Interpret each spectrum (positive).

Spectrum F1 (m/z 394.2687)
strong (>30%): 394.2682 [C19H37N3NaO4+ precursor]
medium (5-30%): 109.1010 [C8H13+] 225.1209 [C9H18N2NaO3+]
weak (<5%): 67.0542 [C5H7+] 95.0603 [C5H7N2+] 95.0856 [C7H11+] 154.0837 [C6H13NNaO2+] 207.1134 212.9697 219.7770 281.1850 [C15H25N2O3+] 338.2047 [C15H29N3NaO4+ (loss of C4H8)]
Best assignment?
C19H37N3NaO4+; most likely C19H37N3O4 as [M+Na]+. No structure assigned. Class: Polypeptides. This ion alone may not settle the call. Estimated probability 0.92. Retention time: 419 s.

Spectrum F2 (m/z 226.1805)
strong (>30%): 55.0541 [C4H7+] 57.0698 [C4H9+] 67.0541 [C5H7+] 69.0697 [C5H9+] 79.0541 [C6H7+] 81.0697 [C6H9+] 83.0854 [C6H11+] 93.0698 [C7H9+] 95.0854 [C7H11+] 107.0854 [C8H11+] 180.1752 [C12H22N+ (loss of CH2O2)]
medium (5-30%): 55.0178 [C3H3O+] 57.0332 [C3H5O+] 70.0649 [C4H8N+] 71.0856 [C5H11+] 72.0810 [C4H10N+] 82.0649 [C5H8N+] 83.0491 [C5H7O+] 84.0806 [C5H10N+] 86.0600 91.0542 97.0647 [C6H9O+] 97.1011 [C7H13+] 100.0756 [C5H10NO+] 109.1012 [C8H13+] 110.0962 [C7H12N+] 111.0805 [C7H11O+] 114.0910 [C6H12NO+] 121.1011 [C9H13+] 124.1124 [C8H14N+] 131.0854 134.0962 138.1273 [C9H16N+ (loss of C4H8O2)] 156.9568 163.1487 [C12H19+ (loss of CH5NO2)] 208.1703
Identity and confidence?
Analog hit: FA 13:1;O2 | [M+H-H2O]+ | delta -0.9840 | +HN -O. 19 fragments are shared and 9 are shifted. That gives C13H24NO2+. Suggests O replaced by NH (such as acid to amide). The link is tentative. Retention time: 417 s.

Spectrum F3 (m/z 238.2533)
strong (>30%): 55.0540 [C4H7+] 69.0695 [C5H9+] 95.0852 [C7H11+] 109.1008 [C8H13+] 238.2530 [C16H32N+ precursor]
medium (5-30%): 57.0697 [C4H9+] 67.0538 [C5H7+] 81.0695 [C6H9+] 83.0852 [C6H11+] 97.1008 [C7H13+] 123.1164 [C9H15+] 137.1317 [C10H17+]
weak (<5%): 58.0650 [C3H8N+] 83.0484 93.0701 [C7H9+] 121.1008 [C9H13+] 142.1220 151.1480 [C11H19+ (loss of C5H13N)]
Which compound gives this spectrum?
Composition C16H32N+; not identified further. Estimated probability 1.00. Retention time: 420 s.

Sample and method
Source: Streptomyces coelicolor
Acquired on: Orbitrap ID-X
Preparation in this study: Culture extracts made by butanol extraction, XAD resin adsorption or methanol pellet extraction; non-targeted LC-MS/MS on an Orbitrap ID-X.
Method: Orbitrap ID-X LC-MS/MS
Extract: butanol
Study: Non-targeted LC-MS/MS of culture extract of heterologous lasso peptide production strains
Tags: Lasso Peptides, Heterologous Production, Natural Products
